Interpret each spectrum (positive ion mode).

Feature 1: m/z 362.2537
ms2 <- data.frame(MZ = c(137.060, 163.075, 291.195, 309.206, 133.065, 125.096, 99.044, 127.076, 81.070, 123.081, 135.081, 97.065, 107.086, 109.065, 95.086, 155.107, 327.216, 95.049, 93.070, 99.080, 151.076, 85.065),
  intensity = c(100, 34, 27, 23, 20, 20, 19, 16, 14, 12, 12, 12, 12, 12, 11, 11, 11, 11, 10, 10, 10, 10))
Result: The ion is C18H36NO6+. (p = 0.98). It comes off at 188 s.
Assigned peaks: m/z 81.070 C6H9+; m/z 85.065 C5H9O+; m/z 93.070 C7H9+; m/z 95.049 C6H7O+; m/z 95.086 C7H11+; m/z 97.065 C6H9O+; m/z 99.044 C5H7O2+; m/z 99.080 C6H11O+; m/z 107.086 C8H11+; m/z 109.065 C7H9O+; m/z 123.081 C8H11O+; m/z 125.096 C8H13O+; m/z 127.076 C7H11O2+; m/z 133.065 C9H9O+; m/z 135.081 C9H11O+; m/z 137.060 C8H9O2+; m/z 151.076 C9H11O2+; m/z 155.107 C9H15O2+; m/z 163.075 C10H11O2+; m/z 291.195 C18H27O3+ (loss of H9NO3); m/z 309.206 C18H29O4+ (loss of 2 H2O + NH3); m/z 327.216 C18H31O5+ (loss of H2O + NH3)

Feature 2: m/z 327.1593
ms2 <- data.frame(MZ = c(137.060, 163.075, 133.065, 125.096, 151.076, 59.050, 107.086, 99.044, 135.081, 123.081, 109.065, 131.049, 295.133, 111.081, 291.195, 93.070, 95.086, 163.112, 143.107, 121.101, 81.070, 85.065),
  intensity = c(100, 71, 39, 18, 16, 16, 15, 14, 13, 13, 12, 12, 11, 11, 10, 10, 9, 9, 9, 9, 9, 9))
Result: The ion is C20H23O4+. (p = 1.00). It comes off at 189 s.
Assigned peaks: m/z 59.050 C3H7O+; m/z 81.070 C6H9+; m/z 85.065 C5H9O+; m/z 93.070 C7H9+; m/z 95.086 C7H11+; m/z 99.044 C5H7O2+; m/z 107.086 C8H11+; m/z 109.065 C7H9O+; m/z 111.081 C7H11O+; m/z 121.101 C9H13+; m/z 123.081 C8H11O+; m/z 125.096 C8H13O+; m/z 131.049 C9H7O+; m/z 133.065 C9H9O+; m/z 135.081 C9H11O+; m/z 137.060 C8H9O2+; m/z 143.107 C8H15O2+; m/z 151.076 C9H11O2+; m/z 163.075 C10H11O2+; m/z 163.112 C11H15O+; m/z 295.133 C19H19O3+ (loss of CH4O)
Candidates for C20H26O6 [M+H-2H2O]+, with the chance of each: Secoisolariciresinol, COc1cc(CC(CO)C(CO)Cc2ccc(O)c(OC)c2)ccc1O 30%; other 70%

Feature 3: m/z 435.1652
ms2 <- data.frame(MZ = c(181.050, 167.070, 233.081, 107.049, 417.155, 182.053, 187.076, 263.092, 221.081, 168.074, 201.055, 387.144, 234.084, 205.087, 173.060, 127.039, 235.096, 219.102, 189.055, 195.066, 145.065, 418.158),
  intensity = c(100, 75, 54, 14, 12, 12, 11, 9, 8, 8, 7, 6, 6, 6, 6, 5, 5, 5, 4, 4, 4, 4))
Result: Ion C22H27O9+, likely [M+H]+ of C22H26O9; structure open. Class: Furanoid lignans. (p = 0.98). It comes off at 188 s.
Assigned peaks: m/z 107.049 C7H7O+; m/z 127.039 C6H7O3+; m/z 167.070 C9H11O3+; m/z 173.060 C11H9O2+; m/z 181.050 C9H9O4+; m/z 187.076 C12H11O2+; m/z 189.055 C11H9O3+; m/z 201.055 C12H9O3+; m/z 205.087 C12H13O3+; m/z 219.102 C13H15O3+; m/z 221.081 C12H13O4+; m/z 233.081 C13H13O4+; m/z 235.096 C13H15O4+; m/z 263.092 C14H15O5+; m/z 387.144 C21H23O7+ (loss of CH4O2); m/z 417.155 C22H25O8+ (loss of H2O)
Candidates for C22H26O9 [M+H]+, with the chance of each: Ciwujiatone, COc1cc(C(=O)C2COC(c3cc(OC)c(O)c(OC)c3)C2CO)cc(OC)c1O 45%; COc1cc(C2OCC3C2COC3(O)c2cc(OC)c(O)c(OC)c2)cc(OC)c1O (in silico) 3%; other 52%

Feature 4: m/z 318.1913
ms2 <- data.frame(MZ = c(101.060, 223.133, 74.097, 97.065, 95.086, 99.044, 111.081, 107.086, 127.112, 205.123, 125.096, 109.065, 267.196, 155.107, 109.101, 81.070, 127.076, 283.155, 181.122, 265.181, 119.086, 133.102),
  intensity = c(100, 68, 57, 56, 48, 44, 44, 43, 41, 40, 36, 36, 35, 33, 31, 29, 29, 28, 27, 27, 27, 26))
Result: The ion is C15H28NO6+. (p = 0.99). It comes off at 186 s.
Assigned peaks: m/z 81.070 C6H9+; m/z 95.086 C7H11+; m/z 97.065 C6H9O+; m/z 99.044 C5H7O2+; m/z 101.060 C5H9O2+; m/z 107.086 C8H11+; m/z 109.065 C7H9O+; m/z 109.101 C8H13+; m/z 111.081 C7H11O+; m/z 119.086 C9H11+; m/z 125.096 C8H13O+; m/z 127.076 C7H11O2+; m/z 127.112 C8H15O+; m/z 133.102 C10H13+; m/z 155.107 C9H15O2+; m/z 181.122 C11H17O2+; m/z 205.123 C13H17O2+; m/z 223.133 C13H19O3+ (loss of C2H9NO3); m/z 283.155 C15H23O5+ (loss of H2O + NH3)

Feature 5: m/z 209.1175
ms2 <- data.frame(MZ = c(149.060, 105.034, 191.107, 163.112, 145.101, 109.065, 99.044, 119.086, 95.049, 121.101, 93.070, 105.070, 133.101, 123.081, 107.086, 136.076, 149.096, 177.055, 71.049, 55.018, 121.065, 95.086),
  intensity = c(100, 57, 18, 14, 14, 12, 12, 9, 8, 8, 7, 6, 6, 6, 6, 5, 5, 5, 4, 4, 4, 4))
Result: The ion is C12H17O3+. (p = 1.00). It comes off at 188 s.
Assigned peaks: m/z 55.018 C3H3O+; m/z 71.049 C4H7O+; m/z 93.070 C7H9+; m/z 95.049 C6H7O+; m/z 95.086 C7H11+; m/z 99.044 C5H7O2+; m/z 105.034 C7H5O+; m/z 105.070 C8H9+; m/z 107.086 C8H11+; m/z 109.065 C7H9O+; m/z 119.086 C9H11+ (loss of C3H6O3); m/z 121.065 C8H9O+ (loss of C4H8O2); m/z 121.101 C9H13+ (loss of C3H4O3); m/z 123.081 C8H11O+ (loss of C4H6O2); m/z 133.101 C10H13+ (loss of C2H4O3); m/z 145.101 C11H13+ (loss of CH2O2 + H2O); m/z 149.060 C9H9O2+ (loss of C3H8O); m/z 149.096 C10H13O+ (loss of C2H4O2); m/z 163.112 C11H15O+ (loss of CH2O2); m/z 191.107 C12H15O2+ (loss of H2O)

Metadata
Organism: Homo sapiens
Instrument: Q Exactive
Study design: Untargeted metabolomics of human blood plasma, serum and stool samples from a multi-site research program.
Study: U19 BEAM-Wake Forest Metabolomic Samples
Keywords: Serum, Plasma, Fecal
